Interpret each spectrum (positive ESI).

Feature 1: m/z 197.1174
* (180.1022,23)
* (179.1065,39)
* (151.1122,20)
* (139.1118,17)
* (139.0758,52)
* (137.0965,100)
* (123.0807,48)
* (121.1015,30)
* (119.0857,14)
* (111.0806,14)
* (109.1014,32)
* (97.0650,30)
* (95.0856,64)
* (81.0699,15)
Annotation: Composition C11H17O3+; not identified further. It comes off at 3.2 min.
Annotated peaks: 81.0699 C6H9+; 95.0856 C7H11+; 97.0650 C6H9O+; 109.1014 C8H13+ (loss of C3H4O3); 111.0806 C7H11O+ (loss of C4H6O2); 119.0857 C9H11+ (loss of C2H6O3); 121.1015 C9H13+ (loss of C2H4O3); 137.0965 C9H13O+ (loss of C2H4O2); 139.0758 C8H11O2+ (loss of C3H6O); 139.1118 C9H15O+ (loss of C2H2O2); 151.1122 C10H15O+ (loss of CH2O2); 179.1065 C11H15O2+ (loss of H2O)

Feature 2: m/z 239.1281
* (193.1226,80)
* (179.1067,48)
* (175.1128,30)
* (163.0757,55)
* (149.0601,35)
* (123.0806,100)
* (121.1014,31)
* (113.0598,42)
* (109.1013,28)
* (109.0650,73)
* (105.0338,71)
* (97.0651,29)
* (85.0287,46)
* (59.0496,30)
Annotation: Formula C13H18O4 ([M+H]+), rings plus double bonds: 5. No structure assigned. It comes off at 3.2 min.
Annotated peaks: 59.0496 C3H7O+; 85.0287 C4H5O2+; 97.0651 C6H9O+; 105.0338 C7H5O+; 109.0650 C7H9O+; 109.1013 C8H13+; 113.0598 C6H9O2+; 121.1014 C9H13+; 149.0601 C9H9O2+ (loss of C4H10O2); 163.0757 C10H11O2+ (loss of C3H8O2); 175.1128 C12H15O+ (loss of CH2O2 + H2O); 179.1067 C11H15O2+ (loss of C2H4O2); 193.1226 C12H17O2+ (loss of CH2O2)

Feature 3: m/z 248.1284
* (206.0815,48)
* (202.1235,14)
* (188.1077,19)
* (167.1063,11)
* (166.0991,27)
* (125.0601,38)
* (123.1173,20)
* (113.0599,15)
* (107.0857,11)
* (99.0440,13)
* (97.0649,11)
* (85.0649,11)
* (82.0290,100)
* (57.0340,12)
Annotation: C14H18NO3+; most likely C14H17NO3 as [M+H]+. No structure assigned. It comes off at 3.3 min.
Annotated peaks: 57.0340 C3H5O+; 82.0290 C4H4NO+; 85.0649 C5H9O+; 97.0649 C6H9O+; 99.0440 C5H7O2+; 107.0857 C8H11+; 113.0599 C6H9O2+; 123.1173 C9H15+; 125.0601 C7H9O2+; 166.0991 C10H14O2+•; 167.1063 C10H15O2+ (loss of C4H3NO); 188.1077 C12H14NO+ (loss of C2H4O2); 202.1235 C13H16NO+ (loss of CH2O2); 206.0815 C11H12NO3+ (loss of C3H6)

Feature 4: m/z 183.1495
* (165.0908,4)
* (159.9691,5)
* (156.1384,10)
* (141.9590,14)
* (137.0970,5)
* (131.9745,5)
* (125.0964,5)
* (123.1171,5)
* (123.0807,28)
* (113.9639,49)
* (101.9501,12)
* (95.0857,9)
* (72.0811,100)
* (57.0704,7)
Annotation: C10H19N2O+; most likely C10H18N2O as [M+H]+. No structure assigned. It comes off at 3.3 min.
Annotated peaks: 57.0704 C4H9+; 72.0811 C4H10N+; 95.0857 C7H11+ (loss of C3H8N2O); 123.1171 C9H15+ (loss of CH4N2O); 125.0964 C8H13O+ (loss of C2H6N2); 137.0970 C9H13O+ (loss of CH6N2); 156.1384 C9H18NO+ (loss of HCN)

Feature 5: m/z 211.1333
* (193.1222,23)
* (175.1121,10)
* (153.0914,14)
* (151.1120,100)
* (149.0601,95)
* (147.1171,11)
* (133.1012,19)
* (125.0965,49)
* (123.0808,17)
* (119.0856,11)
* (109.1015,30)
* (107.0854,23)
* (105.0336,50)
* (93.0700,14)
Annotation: Composition C12H19O3+; not identified further. It comes off at 3.3 min.
Annotated peaks: 93.0700 C7H9+; 105.0336 C7H5O+; 107.0854 C8H11+; 109.1015 C8H13+; 119.0856 C9H11+ (loss of C3H8O3); 125.0965 C8H13O+ (loss of C4H6O2); 133.1012 C10H13+ (loss of C2H6O3); 147.1171 C11H15+ (loss of CH2O2 + H2O); 149.0601 C9H9O2+ (loss of C3H10O); 151.1120 C10H15O+ (loss of C2H4O2); 153.0914 C9H13O2+ (loss of C3H6O); 175.1121 C12H15O+ (loss of 2 H2O); 193.1222 C12H17O2+ (loss of H2O)

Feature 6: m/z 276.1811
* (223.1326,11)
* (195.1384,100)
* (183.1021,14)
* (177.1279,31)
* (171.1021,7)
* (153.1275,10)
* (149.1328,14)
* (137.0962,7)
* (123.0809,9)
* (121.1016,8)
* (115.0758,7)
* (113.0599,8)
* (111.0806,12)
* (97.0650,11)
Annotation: C13H26NO5+; most likely C13H22O5 as [M+NH4]+. No structure assigned. It comes off at 3.3 min.
Annotated peaks: 97.0650 C6H9O+; 111.0806 C7H11O+; 113.0599 C6H9O2+; 115.0758 C6H11O2+; 121.1016 C9H13+; 137.0962 C9H13O+; 149.1328 C11H17+; 153.1275 C10H17O+; 171.1021 C9H15O3+; 177.1279 C12H17O+ (loss of CH9NO4); 183.1021 C10H15O3+ (loss of C3H11NO2); 195.1384 C12H19O2+ (loss of CH7NO3); 223.1326 C13H19O3+ (loss of 2 H2O + NH3)

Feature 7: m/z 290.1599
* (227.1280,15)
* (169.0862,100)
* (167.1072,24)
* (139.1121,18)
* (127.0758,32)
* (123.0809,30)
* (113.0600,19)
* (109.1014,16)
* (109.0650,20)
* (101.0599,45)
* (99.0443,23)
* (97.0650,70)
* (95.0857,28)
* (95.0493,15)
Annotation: Composition C13H24NO6+; not identified further. It comes off at 3.3 min.
Annotated peaks: 95.0493 C6H7O+; 95.0857 C7H11+; 97.0650 C6H9O+; 99.0443 C5H7O2+; 101.0599 C5H9O2+; 109.0650 C7H9O+; 109.1014 C8H13+; 113.0600 C6H9O2+; 127.0758 C7H11O2+; 139.1121 C9H15O+; 167.1072 C10H15O2+; 169.0862 C9H13O3+; 227.1280 C12H19O4+ (loss of CH5NO2)

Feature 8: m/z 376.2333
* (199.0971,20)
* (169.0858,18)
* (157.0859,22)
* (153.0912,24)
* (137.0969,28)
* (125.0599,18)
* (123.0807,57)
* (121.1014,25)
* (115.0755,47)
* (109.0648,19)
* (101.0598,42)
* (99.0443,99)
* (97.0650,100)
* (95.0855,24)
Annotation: C18H34NO7+; most likely C18H30O7 as [M+NH4]+. No structure assigned. It comes off at 3.4 min.
Annotated peaks: 95.0855 C7H11+; 97.0650 C6H9O+; 99.0443 C5H7O2+; 101.0598 C5H9O2+; 109.0648 C7H9O+; 115.0755 C6H11O2+; 121.1014 C9H13+; 125.0599 C7H9O2+; 137.0969 C9H13O+; 153.0912 C9H13O2+; 157.0859 C8H13O3+; 169.0858 C9H13O3+; 199.0971 C10H15O4+

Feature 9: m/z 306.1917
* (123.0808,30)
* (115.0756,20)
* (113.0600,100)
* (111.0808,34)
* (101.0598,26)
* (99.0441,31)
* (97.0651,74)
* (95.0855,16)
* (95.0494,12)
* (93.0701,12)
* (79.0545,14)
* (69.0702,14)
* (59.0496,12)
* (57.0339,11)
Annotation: C14H28NO6+; most likely C14H24O6 as [M+NH4]+. No structure assigned. It comes off at 3.4 min.
Annotated peaks: 57.0339 C3H5O+; 59.0496 C3H7O+; 69.0702 C5H9+; 79.0545 C6H7+; 93.0701 C7H9+; 95.0494 C6H7O+; 95.0855 C7H11+; 97.0651 C6H9O+; 99.0441 C5H7O2+; 101.0598 C5H9O2+; 111.0808 C7H11O+; 113.0600 C6H9O2+; 115.0756 C6H11O2+

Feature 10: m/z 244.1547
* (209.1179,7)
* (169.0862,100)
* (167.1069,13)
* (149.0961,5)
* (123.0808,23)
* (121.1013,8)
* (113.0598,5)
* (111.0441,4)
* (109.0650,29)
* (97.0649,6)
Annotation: Composition C12H22NO4+; not identified further. It comes off at 3.4 min.
Annotated peaks: 97.0649 C6H9O+; 109.0650 C7H9O+; 111.0441 C6H7O2+; 113.0598 C6H9O2+; 121.1013 C9H13+; 149.0961 C10H13O+ (loss of C2H9NO3); 167.1069 C10H15O2+ (loss of C2H7NO2); 169.0862 C9H13O3+ (loss of C3H9NO); 209.1179 C12H17O3+ (loss of H2O + NH3)

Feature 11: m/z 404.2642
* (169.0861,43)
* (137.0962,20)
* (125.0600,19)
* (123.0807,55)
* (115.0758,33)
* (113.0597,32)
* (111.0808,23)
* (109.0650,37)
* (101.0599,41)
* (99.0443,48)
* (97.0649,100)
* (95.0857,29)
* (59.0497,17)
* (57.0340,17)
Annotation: C20H38NO7+; most likely C20H34O7 as [M+NH4]+. No structure assigned. It comes off at 3.4 min.
Annotated peaks: 57.0340 C3H5O+; 59.0497 C3H7O+; 95.0857 C7H11+; 97.0649 C6H9O+; 99.0443 C5H7O2+; 101.0599 C5H9O2+; 109.0650 C7H9O+; 111.0808 C7H11O+; 113.0597 C6H9O2+; 115.0758 C6H11O2+; 125.0600 C7H9O2+; 137.0962 C9H13O+; 169.0861 C9H13O3+

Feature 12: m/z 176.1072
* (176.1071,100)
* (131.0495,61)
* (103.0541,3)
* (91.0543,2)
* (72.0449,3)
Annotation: Composition C11H14NO+; not identified further. It comes off at 3.5 min.
Annotated peaks: 72.0449 C3H6NO+; 91.0543 C7H7+ (loss of C4H7NO); 103.0541 C8H7+ (loss of C3H7NO); 131.0495 C9H7O+ (loss of C2H7N); 176.1071 C11H14NO+ (precursor)

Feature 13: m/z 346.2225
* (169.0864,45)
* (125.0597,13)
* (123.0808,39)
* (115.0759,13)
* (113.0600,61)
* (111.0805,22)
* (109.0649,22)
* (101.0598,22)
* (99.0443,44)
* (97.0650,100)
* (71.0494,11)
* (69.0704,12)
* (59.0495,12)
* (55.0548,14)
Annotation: Composition C17H32NO6+; not identified further. It comes off at 3.5 min.
Annotated peaks: 55.0548 C4H7+; 59.0495 C3H7O+; 69.0704 C5H9+; 71.0494 C4H7O+; 97.0650 C6H9O+; 99.0443 C5H7O2+; 101.0598 C5H9O2+; 109.0649 C7H9O+; 111.0805 C7H11O+; 113.0600 C6H9O2+; 115.0759 C6H11O2+; 125.0597 C7H9O2+; 169.0864 C9H13O3+

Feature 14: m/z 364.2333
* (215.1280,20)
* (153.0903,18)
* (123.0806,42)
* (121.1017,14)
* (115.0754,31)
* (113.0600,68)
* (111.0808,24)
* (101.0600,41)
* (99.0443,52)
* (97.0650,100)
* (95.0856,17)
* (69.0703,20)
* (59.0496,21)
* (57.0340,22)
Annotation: C17H34NO7+; most likely C17H30O7 as [M+NH4]+. No structure assigned. It comes off at 3.5 min.
Annotated peaks: 57.0340 C3H5O+; 59.0496 C3H7O+; 69.0703 C5H9+; 95.0856 C7H11+; 97.0650 C6H9O+; 99.0443 C5H7O2+; 101.0600 C5H9O2+; 111.0808 C7H11O+; 113.0600 C6H9O2+; 115.0754 C6H11O2+; 121.1017 C9H13+; 215.1280 C11H19O4+

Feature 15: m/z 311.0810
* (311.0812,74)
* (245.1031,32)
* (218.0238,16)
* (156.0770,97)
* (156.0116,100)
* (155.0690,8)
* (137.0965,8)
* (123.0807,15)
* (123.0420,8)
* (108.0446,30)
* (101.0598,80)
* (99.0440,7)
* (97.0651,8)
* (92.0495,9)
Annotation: [M+H]+ of C12H14N4O4S. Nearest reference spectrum Sulfadimethoxine, COc1cc(NS(=O)(=O)c2ccc(N)cc2)nc(OC)n1; the fit is partial, so an isomer is as likely. Ambiguous: Sulfadoxine (COc1ncnc(NS(=O)(=O)c2ccc(N)cc2)c1OC) fits too. (Benzenoids > Benzene and substituted derivatives). It comes off at 3.5 min.
Annotated peaks: 92.0495 C6H6N+; 108.0446 C6H6NO+; 156.0116 C6H6NO2S+; 156.0770 C6H10N3O2+; 218.0238 C6H8N3O4S+ (loss of C6H7N); 245.1031 C12H13N4O2+ (loss of H2O2S); 311.0812 C12H15N4O4S+ (precursor)

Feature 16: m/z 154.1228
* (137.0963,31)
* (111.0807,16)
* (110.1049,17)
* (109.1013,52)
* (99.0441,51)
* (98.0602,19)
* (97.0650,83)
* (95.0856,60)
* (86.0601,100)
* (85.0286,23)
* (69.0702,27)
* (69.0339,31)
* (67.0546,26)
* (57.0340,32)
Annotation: Composition C9H16NO+; not identified further. It comes off at 3.5 min.
Annotated peaks: 57.0340 C3H5O+ (loss of C6H11N); 67.0546 C5H7+ (loss of C4H9NO); 69.0339 C4H5O+ (loss of C5H11N); 69.0702 C5H9+ (loss of C4H7NO); 86.0601 C4H8NO+ (loss of C5H8); 95.0856 C7H11+ (loss of C2H5NO); 97.0650 C6H9O+ (loss of C3H7N); 98.0602 C5H8NO+ (loss of C4H8); 109.1013 C8H13+ (loss of CH3NO); 111.0807 C7H11O+ (loss of C2H5N); 137.0963 C9H13O+ (loss of NH3)

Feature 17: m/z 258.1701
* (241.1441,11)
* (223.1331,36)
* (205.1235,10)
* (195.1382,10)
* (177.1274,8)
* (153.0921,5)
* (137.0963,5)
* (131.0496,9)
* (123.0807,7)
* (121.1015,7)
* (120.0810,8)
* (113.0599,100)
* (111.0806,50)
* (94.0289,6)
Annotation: Composition C13H24NO4+; not identified further. Class: Lactones. It comes off at 3.5 min.
Annotated peaks: 111.0806 C7H11O+; 113.0599 C6H9O2+; 121.1015 C9H13+; 131.0496 C9H7O+; 137.0963 C9H13O+; 153.0921 C9H13O2+; 177.1274 C12H17O+ (loss of CH7NO3); 195.1382 C12H19O2+ (loss of CH5NO2); 205.1235 C13H17O2+ (loss of 2 H2O + NH3); 223.1331 C13H19O3+ (loss of H2O + NH3); 241.1441 C13H21O4+ (loss of NH3)

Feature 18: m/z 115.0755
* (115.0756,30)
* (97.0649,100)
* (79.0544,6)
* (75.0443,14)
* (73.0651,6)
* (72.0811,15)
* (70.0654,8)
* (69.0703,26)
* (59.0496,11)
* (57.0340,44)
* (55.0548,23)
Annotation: Composition C6H11O2+; not identified further. It comes off at 3.6 min.
Annotated peaks: 55.0548 C4H7+ (loss of C2H4O2); 57.0340 C3H5O+ (loss of C3H6O); 59.0496 C3H7O+ (loss of C3H4O); 69.0703 C5H9+ (loss of CH2O2); 73.0651 C4H9O+ (loss of C2H2O); 75.0443 C3H7O2+ (loss of C3H4); 79.0544 C6H7+ (loss of 2 H2O); 97.0649 C6H9O+ (loss of H2O); 115.0756 C6H11O2+ (precursor)

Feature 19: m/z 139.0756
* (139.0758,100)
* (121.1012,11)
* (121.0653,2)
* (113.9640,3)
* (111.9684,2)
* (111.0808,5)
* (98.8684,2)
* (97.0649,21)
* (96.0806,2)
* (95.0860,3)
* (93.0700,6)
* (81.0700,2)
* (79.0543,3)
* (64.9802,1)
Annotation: Composition C8H11O2+; not identified further. It comes off at 3.6 min.
Annotated peaks: 79.0543 C6H7+ (loss of C2H4O2); 81.0700 C6H9+ (loss of C2H2O2); 93.0700 C7H9+ (loss of CH2O2); 95.0860 C7H11+ (loss of CO2); 97.0649 C6H9O+ (loss of C2H2O); 111.0808 C7H11O+ (loss of CO); 121.0653 C8H9O+ (loss of H2O); 139.0758 C8H11O2+ (precursor)
Ranked candidates for C8H10O2 [M+H]+: 2-Acetyl-3,5-dimethylfuran, CC(=O)c1oc(C)cc1C (9%); 3-Acetyl-2,5-dimethylfuran, CC(=O)c1cc(C)oc1C (7%); 1-(4,5-dimethylfuran-2-yl)ethanone, CC(=O)c1cc(C)c(C)o1 (4%); [(E)-hex-2-en-4-ynyl] acetate, CC#CC=CCOC(C)=O (3%); other (77%)

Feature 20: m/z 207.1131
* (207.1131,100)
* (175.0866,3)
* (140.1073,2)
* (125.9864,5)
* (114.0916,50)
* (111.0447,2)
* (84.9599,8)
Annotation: Composition C11H15N2O2+; not identified further. It comes off at 3.6 min.
Annotated peaks: 111.0447 C6H7O2+ (loss of C5H8N2); 114.0916 C6H12NO+ (loss of C5H3NO); 140.1073 C8H14NO+ (loss of C3HNO); 175.0866 C10H11N2O+ (loss of CH4O); 207.1131 C11H15N2O2+ (precursor)
Ranked candidates for C11H16N2O3 [M+H-H2O]+: COC1CC(CO)N(C(=O)c2ccc[nH]2)C1 (21%); other (79%)

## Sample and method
Species: Homo sapiens
Acquired on: Q Exactive
Material: tooth crown (enamel and dentin)
Method: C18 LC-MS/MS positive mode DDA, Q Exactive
Treatment: peroxymonosulfate bleaching
Project: phase 3 300 human teeth samples
